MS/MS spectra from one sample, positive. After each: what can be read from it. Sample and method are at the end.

Scan(spectrum="S1", prec_mz=436.3040, charge="1+", data=[(167.0339, 3), (150.0267, 4), (149.0233, 60, "C8H5O3+"), (127.1119, 100, "C8H15O+"), (109.1014, 2), (85.1017, 21, "C6H13+"), (85.0653, 2)])
C25H42NO5+; most likely C25H38O5 as [M+NH4]+. No structure assigned. Elutes at 7.3 min.

Scan(spectrum="S2", prec_mz=333.1921, charge="1+", data=[(333.1922, 92, "C17H25N4O3+ (precursor)"), (316.1656, 78, "C17H22N3O3+ (NH3 lost)"), (307.7179, 13), (307.6794, 11), (273.1597, 100, "C16H21N2O2+ (CH4N2O lost)"), (271.1445, 29, "C16H19N2O2+ (CH6N2O lost)"), (255.1490, 54, "C16H19N2O+ (CH6N2O2 lost)"), (245.1648, 72, "C15H21N2O+ (C2H4N2O2 lost)"), (228.1382, 94, "C15H18NO+"), (172.0755, 25, "C11H10NO+"), (162.0549, 42, "C9H8NO2+"), (120.0448, 18, "C7H6NO+"), (112.1124, 9, "C7H14N+"), (98.9846, 11)])
Ion formula probably C17H25N4O3+. Elutes at 4.4 min.

Scan(spectrum="S3", prec_mz=319.1764, charge="1+", data=[(319.1762, 59, "C16H23N4O3+ (precursor)"), (307.7024, 10), (302.1501, 56, "C16H20N3O3+ (NH3 lost)"), (259.1443, 33, "C15H19N2O2+ (CH4N2O lost)"), (257.1282, 31, "C15H17N2O2+ (CH6N2O lost)"), (241.1333, 24, "C15H17N2O+ (CH6N2O2 lost)"), (231.1492, 24, "C14H19N2O+ (C2H4N2O2 lost)"), (214.1226, 100, "C14H16NO+"), (172.0758, 19, "C11H10NO+"), (162.0549, 13, "C9H8NO2+"), (120.0444, 13, "C7H6NO+"), (112.1124, 30, "C7H14N+"), (90.9772, 11), (76.9309, 7)])
The ion is C16H23N4O3+. Elutes at 4.0 min.

Scan(spectrum="S4", prec_mz=394.2601, charge="1+", data=[(377.3243, 6), (195.1229, 8, "C8H19O5+"), (149.0233, 18, "C8H5O3+"), (133.0858, 6), (89.0602, 11), (85.1017, 13, "C6H13+"), (85.0653, 100, "C5H9O+"), (80.9484, 3)])
C22H36NO5+; most likely C22H32O5 as [M+NH4]+. No structure assigned. Class: Benzene and substituted derivatives. Elutes at 7.0 min.
Chance of each structure for C22H32O5 [M+NH4]+: 31% 1-O-nonyl 2-O-(oxolan-2-ylmethyl) benzene-1,2-dicarboxylate, CCCCCCCCCOC(=O)c1ccccc1C(=O)OCC1CCCO1; 69% none of these

Scan(spectrum="S5", prec_mz=352.3210, charge="1+", data=[(352.3193, 24, "C22H42NO2+ (precursor)"), (335.2942, 100, "C22H39O2+ (NH3 lost)"), (317.2825, 14), (184.8893, 11), (135.1171, 13, "C10H15+"), (123.1168, 33, "C9H15+"), (121.1015, 11, "C9H13+"), (109.1016, 52, "C8H13+"), (97.1017, 14, "C7H13+"), (95.0860, 88, "C7H11+"), (83.0860, 24, "C6H11+"), (81.0705, 67, "C6H9+"), (80.9483, 12), (76.9074, 11)])
The ion is C22H42NO2+. Elutes at 7.1 min.

Scan(spectrum="S6", prec_mz=335.2077, charge="1+", data=[(318.1808, 7, "C17H24N3O3+ (NH3 lost)"), (163.0501, 100, "C8H7N2O2+"), (146.0235, 33), (137.0709, 5, "C7H9N2O+"), (120.0445, 13, "C7H6NO+")])
Ion formula probably C17H27N4O3+. Elutes at 6.4 min.

Scan(spectrum="S7", prec_mz=269.0922, charge="1+", data=[(269.0917, 21, "C15H13N2O3+ (precursor)"), (255.0761, 97, "C14H11N2O3+ (CH2 lost)"), (227.0813, 100, "C13H11N2O2+ (C2H2O lost)"), (209.0710, 2), (181.0755, 8, "C12H9N2+ (C3H4O3 lost)")])
C15H13N2O3+; most likely C15H12N2O3 as [M+H]+. No structure assigned. Elutes at 6.2 min.
Chance of each structure for C15H12N2O3 [M+H]+: 25% COC(=O)c1cc2c([nH]c3ccccc32)c(C(C)=O)n1; 5% COC(=O)c1cc2c([nH]c3ccccc32)c(C=CO)n1 (in silico); 5% COC(=O)c1nc(C=O)c2[nH]c3ccccc3c2c1C; 65% none of these

Scan(spectrum="S8", prec_mz=447.3115, charge="1+", data=[(384.3288, 17), (167.0339, 6, "C8H7O4+"), (155.1433, 25, "C10H19O+"), (149.0234, 100, "C8H5O3+"), (137.1325, 40, "C10H17+"), (127.1481, 5, "C9H19+"), (99.0809, 5, "C6H11O+"), (97.1014, 12, "C7H13+"), (95.0859, 26, "C7H11+"), (85.1017, 65, "C6H13+"), (81.0704, 18, "C6H9+"), (80.9483, 4), (76.8986, 5), (76.8935, 4)])
C27H43O5+; most likely C27H42O5 as [M+H]+. No structure assigned. Elutes at 7.6 min.

Scan(spectrum="S9", prec_mz=338.3414, charge="1+", data=[(338.3411, 100, "C22H44NO+ (precursor)"), (321.3142, 38, "C22H41O+ (NH3 lost)"), (303.3035, 40, "C22H39+ (H2O + NH3 lost)"), (149.1325, 19, "C11H17+"), (135.1167, 36, "C10H15+"), (121.1014, 27, "C9H13+"), (111.1169, 27, "C8H15+"), (109.1013, 26, "C8H13+"), (107.0857, 21, "C8H11+"), (97.1016, 59, "C7H13+"), (97.0651, 19, "C6H9O+"), (95.0860, 34, "C7H11+"), (83.0860, 53, "C6H11+"), (81.0705, 34, "C6H9+")])
C22H44NO+; most likely C22H43NO as [M+H]+. No structure assigned. Elutes at 8.0 min.

Scan(spectrum="S10", prec_mz=264.1959, charge="1+", data=[(264.1956, 17, "C16H26NO2+ (precursor)"), (138.0912, 35, "C8H12NO+"), (121.0649, 100, "C8H9O+"), (109.1014, 9, "C8H13+"), (76.9111, 2)])
[M+H]+ of C16H25NO2: N-[2-(4-hydroxyphenyl)ethyl]octanamide, CCCCCCCC(=O)NCCc1ccc(O)cc1. Elutes at 6.0 min.
Chance of each structure for C16H25NO2 [M+H]+: 90% N-[2-(4-hydroxyphenyl)ethyl]octanamide, CCCCCCCC(=O)NCCc1ccc(O)cc1; 10% none of these

Scan(spectrum="S11", prec_mz=609.3398, charge="1+", data=[(609.3397, 100, "C34H50NaO8+ (precursor)"), (591.3297, 40, "C34H48NaO7+ (H2O lost)"), (573.3217, 4), (497.3255, 9), (467.3116, 4, "C28H44NaO4+"), (453.3359, 3), (441.2953, 4), (423.2873, 4, "C26H40NaO3+"), (383.7821, 3), (336.9274, 6), (219.1373, 5, "C14H19O2+"), (200.9521, 27), (76.9054, 5), (76.9016, 4)])
C34H50NaO8+; most likely C34H50O8 as [M+Na]+. No structure assigned. Elutes at 7.9 min.
Chance of each structure for C34H50O8 [M+Na]+: 24% Tetronomycin, C=C1OC(=O)C(C(=O)C(C)C2C(C)CCCC2C=C(CO)C2OC(C=CCC3CCC(C(C)OC)O3)CCC2C)=C1O; 4% CCC(C)C1OC2(CCC1C)CC1CC(CC(O)C(C)=CC(C)C=CC=C3COC4C(O)C(C)=CC(C(=O)O1)C34O)O2; 72% none of these

Scan(spectrum="S12", prec_mz=324.2174, charge="1+", data=[(307.7062, 10), (307.6768, 12), (205.0860, 7), (161.9394, 5), (149.0233, 100, "C8H5O3+"), (147.0261, 5), (124.0756, 5), (109.1015, 5, "C8H13+"), (76.9241, 7), (76.9204, 10), (76.9163, 6)])
The ion is C18H30NO4+. Class: Benzene and substituted derivatives. Elutes at 6.8 min.

Scan(spectrum="S13", prec_mz=573.3784, charge="1+", data=[(267.1588, 76, "C15H23O4+"), (217.1222, 65, "C14H17O2+"), (173.1324, 91, "C13H17+"), (171.1167, 40, "C13H15+"), (157.1010, 53, "C12H13+"), (133.1011, 46, "C10H13+"), (131.0856, 44, "C10H11+"), (127.0390, 100, "C6H7O3+"), (123.0805, 54, "C8H11O+"), (119.0857, 39, "C9H11+"), (107.0858, 51, "C8H11+"), (105.0702, 67, "C8H9+"), (93.0703, 38, "C7H9+"), (83.0497, 54, "C5H7O+")])
The ion is C34H53O7+. Elutes at 6.9 min.

Scan(spectrum="S14", prec_mz=389.2321, charge="1+", data=[(389.2318, 68, "C23H33O5+ (precursor)"), (217.1213, 22), (217.0860, 27, "C13H13O3+"), (175.0755, 20, "C11H11O2+"), (173.1326, 24, "C13H17+"), (171.0803, 20, "C12H11O+"), (163.1113, 21, "C11H15O+"), (157.1012, 22, "C12H13+"), (145.1011, 32, "C11H13+"), (133.1013, 27, "C10H13+"), (129.0546, 35, "C6H9O3+"), (127.0390, 100, "C6H7O3+"), (99.0444, 18, "C5H7O2+"), (93.0703, 29, "C7H9+")])
The ion is C23H33O5+. Elutes at 7.1 min.

Scan(spectrum="S15", prec_mz=232.1659, charge="1+", data=[(232.1658, 7, "C10H22N3O3+ (precursor)"), (215.1392, 8, "C10H19N2O3+ (NH3 lost)"), (214.1551, 45, "C10H20N3O2+ (H2O lost)"), (197.1284, 10, "C10H17N2O2+ (H2O + NH3 lost)"), (154.1227, 90, "C9H16NO+ (CH6N2O2 lost)"), (146.1540, 100, "C8H20NO+ (C2H2N2O2 lost)"), (128.1436, 19, "C8H18N+"), (116.0457, 38, "C3H6N3O2+"), (111.1171, 9, "C8H15+"), (104.0458, 31), (99.0192, 7, "C3H3N2O2+"), (98.0967, 6, "C6H12N+"), (98.0603, 11, "C5H8NO+"), (76.9309, 6)])
C10H22N3O3+; most likely C10H21N3O3 as [M+H]+. No structure assigned. Elutes at 3.9 min.

Scan(spectrum="S16", prec_mz=261.1962, charge="1+", data=[(261.1961, 15, "C16H25N2O+ (precursor)"), (244.1693, 100, "C16H22NO+ (NH3 lost)"), (226.1588, 4), (160.0753, 7, "C10H10NO+"), (146.0600, 23, "C9H8NO+"), (134.0598, 3), (132.0804, 3), (132.0443, 2), (120.0810, 6, "C8H10N+"), (81.0703, 3)])
The ion is C16H25N2O+. Elutes at 6.5 min.

Scan(spectrum="S17", prec_mz=276.1919, charge="1+", data=[(258.1811, 100, "C12H24N3O3+ (H2O lost)"), (252.8713, 4), (226.8930, 3), (211.9276, 5), (208.8829, 4), (197.1282, 3), (171.1491, 18, "C9H19N2O+"), (160.0716, 4, "C5H10N3O3+"), (154.1227, 7, "C9H16NO+"), (128.1435, 23, "C8H18N+"), (111.1172, 4), (105.0662, 36, "C3H9N2O2+"), (87.0558, 6, "C3H7N2O+"), (87.0446, 4)])
Ion formula probably C12H26N3O4+. Elutes at 3.7 min.

Scan(spectrum="S18", prec_mz=246.1814, charge="1+", data=[(246.1810, 64, "C11H24N3O3+ (precursor)"), (185.1283, 9, "C9H17N2O2+ (C2H7NO lost)"), (159.1491, 100, "C8H19N2O+ (C3H5NO2 lost)"), (116.1436, 8, "C7H18N+"), (105.0662, 76, "C3H9N2O2+"), (87.0558, 17, "C3H7N2O+")])
Level 4: C11H23N3O3 | [M+H]+. Elutes at 5.2 min.

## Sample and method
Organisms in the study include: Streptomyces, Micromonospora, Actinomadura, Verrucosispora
Acquired on: Q Exactive
Sample: strain: PTE-043; medium: medium A1; method: Q Exactive, C18, positive mode; time: 7 days; extract: ethyl acetate; material: bacterial culture crude extract
Data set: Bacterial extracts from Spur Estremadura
